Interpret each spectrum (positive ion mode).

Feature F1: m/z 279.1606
strong (>30%): 165.091 [C10H13O2+] 149.024 [C8H5O3+] 144.066 105.034 [C7H5O+]
medium (5-30%): 243.138 [C16H19O2+ (2 H2O lost)] 181.072 109.101 [C8H13+] 107.086 [C8H11+] 95.086 [C7H11+] 91.054 [C7H7+] 84.045 81.070 [C6H9+] 67.055 [C5H7+] 57.071 [C4H9+]
ID: Ion C16H23O4+, likely [M+H]+ of C16H22O4; structure open. Eluted at 8.6 min.
Ranked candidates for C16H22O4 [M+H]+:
alpha-Cehc, Cc1c(C)c2c(c(C)c1O)CCC(C)(CCC(=O)O)O2 0.12
alpha-tocopheronolactone, Cc1c(C)c(O)c(CCC2(C)CCC(=O)O2)c(C)c1O 0.12
other 0.76

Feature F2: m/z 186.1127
strong (>30%): 126.091 [C7H12NO+ (C2H4O2 lost)] 83.086 [C6H11+]
medium (5-30%): 143.118 127.095 125.107 119.975 113.964 111.081 [C7H11O+ (C2H5NO2 lost)] 100.076 [C5H10NO+ (C4H6O2 lost)] 98.060 [C5H8NO+ (C4H8O2 lost)] 55.055 [C4H7+]
weak (<5%): 123.080 121.101 81.070
ID: Composition C9H16NO3+; not identified further. Eluted at 8.7 min.

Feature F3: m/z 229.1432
strong (>30%): 229.143 [precursor] 193.123 [C12H17O2+ (2 H2O lost)] 175.113 [C12H15O+ (3 H2O lost)] 165.128 [C11H17O+ (CH2O2 + H2O lost)] 147.117 [C11H15+ (CH6O4 lost)] 115.964 91.054 [C7H7+] 81.070 [C6H9+]
medium (5-30%): 181.098 133.975 133.101 [C10H13+ (C2H8O4 lost)] 123.117 [C9H15+] 119.086 [C9H11+] 105.070 [C8H9+]
ID: Ion C12H21O4+, likely [M+H]+ of C12H20O4; structure open. Eluted at 8.6 min.

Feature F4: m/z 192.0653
strong (>30%): 146.060 [C9H8NO+ (CH2O2 lost)]
medium (5-30%): 192.065 [precursor] 146.095 145.101 133.065 [C9H9O+ (CHNO2 lost)] 131.086 128.107
weak (<5%): 174.055 [C10H8NO2+ (H2O lost)] 147.080 133.101 117.070 107.049 [C7H7O+ (C3H3NO2 lost)] 105.070 91.054 [C7H7+]
ID: Ion C10H10NO3+, likely [M+H]+ of C10H9NO3; structure open. Eluted at 8.8 min.
Ranked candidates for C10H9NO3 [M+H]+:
5-hydroxyindole-3-acetic acid, O=C(O)Cc1c[nH]c2ccc(O)cc12 0.11
(2-oxo-2,3-dihydro-1H-indol-3-yl)acetic acid, O=C(O)CC1C(O)=Nc2ccccc21 0.04
other 0.85

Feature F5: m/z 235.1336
strong (>30%): 235.134 [precursor] 217.123 [C14H17O2+ (H2O lost)] 179.107 [C11H15O2+ (C3H4O lost)] 175.076 [C11H11O2+ (C3H8O lost)] 161.060 [C10H9O2+ (C4H10O lost)] 119.086 [C9H11+] 107.086 [C8H11+] 105.070 [C8H9+] 100.040 95.085 [C7H11+] 93.070 [C7H9+] 91.054 [C7H7+] 72.081 57.070 [C4H9+]
ID: Composition C14H19O3+; not identified further. Eluted at 8.7 min.

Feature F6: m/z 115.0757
strong (>30%): 73.029 [C3H5O2+ (C3H6 lost)] 69.070 [C5H9+ (CH2O2 lost)]
medium (5-30%): 115.076 [precursor] 97.065 [C6H9O+ (H2O lost)] 97.029 87.044 [C4H7O2+ (C2H4 lost)] 74.938 73.065 [C4H9O+ (C2H2O lost)] 72.937 70.066 69.034 [C4H5O+ (C2H6O lost)] 59.050 [C3H7O+ (C3H4O lost)] 55.055 [C4H7+ (C2H4O2 lost)] 53.039 [C4H5+ (C2H6O2 lost)]
ID: Ion C6H11O2+; neutral C6H10O2, RDBE 2; structure open. Eluted at 8.6 min.

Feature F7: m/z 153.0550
strong (>30%): 107.049 [C7H7O+ (CH2O2 lost)]
medium (5-30%): 153.055 [precursor] 135.081 135.044 [C8H7O2+ (H2O lost)] 125.060 [C7H9O2+ (CO lost)] 111.080 111.044 [C6H7O2+ (C2H2O lost)] 110.060 107.086 97.065 [C6H9O+ (C2O2 lost)] 95.013 [C5H3O2+ (C3H6O lost)] 93.070 81.070 [C6H9+ (C2O3 lost)] 79.055 [C6H7+ (C2H2O3 lost)]
ID: Composition C8H9O3+; not identified further. Eluted at 8.6 min.

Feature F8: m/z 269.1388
strong (>30%): 209.117 [C12H17O3+ (C2H4O2 lost)] 95.086 [C7H11+] 81.070 [C6H9+]
medium (5-30%): 233.117 [C14H17O3+ (2 H2O lost)] 222.107 205.124 159.117 [C12H15+] 145.102 [C11H13+] 107.086 [C8H11+] 105.070 [C8H9+] 105.034 [C7H5O+] 93.070 [C7H9+] 71.086 [C5H11+] 57.070 [C4H9+]
ID: Composition C14H21O5+; not identified further. Eluted at 8.7 min.

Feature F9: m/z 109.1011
strong (>30%): 109.101 [precursor] 87.004 81.070 [C6H9+ (C2H4 lost)] 79.055 [C6H7+ (C2H6 lost)] 67.935 67.055 [C5H7+ (C3H6 lost)]
medium (5-30%): 107.049 94.041 91.055 85.007 81.034 80.058 68.936 53.039 [C4H5+ (C4H8 lost)]
ID: Composition C8H13+; not identified further. Eluted at 8.9 min.
Ranked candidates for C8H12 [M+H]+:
4-Vinylcyclohexene, C=CC1CC=CCC1 0.06
1,3-Octadiene, C1=CCCCCC=C1 0.04
other 0.90

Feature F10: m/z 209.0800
strong (>30%): 149.060 [C9H9O2+ (C2H4O2 lost)] 135.044 [C8H7O2+ (C3H6O2 lost)] 131.049 [C9H7O+ (C2H6O3 lost)]
medium (5-30%): 191.107 191.070 [C11H11O3+ (H2O lost)] 181.098 163.112 149.096 145.101 123.044 [C7H7O2+ (C4H6O2 lost)] 121.101 [C9H13+ (C2O4 lost)] 93.070 [C7H9+] 91.054 [C7H7+] 90.055
ID: Composition C11H13O4+; not identified further. Eluted at 8.6 min.

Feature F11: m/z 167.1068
strong (>30%): 149.096 [C10H13O+ (H2O lost)] 121.101 [C9H13+ (CH2O2 lost)] 121.065 [C8H9O+ (C2H6O lost)] 107.086 [C8H11+ (C2H4O2 lost)] 93.070 [C7H9+ (C3H6O2 lost)] 79.055 [C6H7+ (C4H8O2 lost)]
medium (5-30%): 167.107 [precursor] 138.055 125.060 [C7H9O2+ (C3H6 lost)] 120.081 105.070 [C8H9+ (C2H6O2 lost)] 95.049 [C6H7O+ (C4H8O lost)] 84.960 67.055 [C5H7+]
ID: Level 4: C10H15O2+. Eluted at 8.6 min.

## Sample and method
Acquired on: Q Exactive
Run type: blank
Method: C18 positive ESI, Q Exactive
Project: Amerindians UrbanizationGradient
Accession: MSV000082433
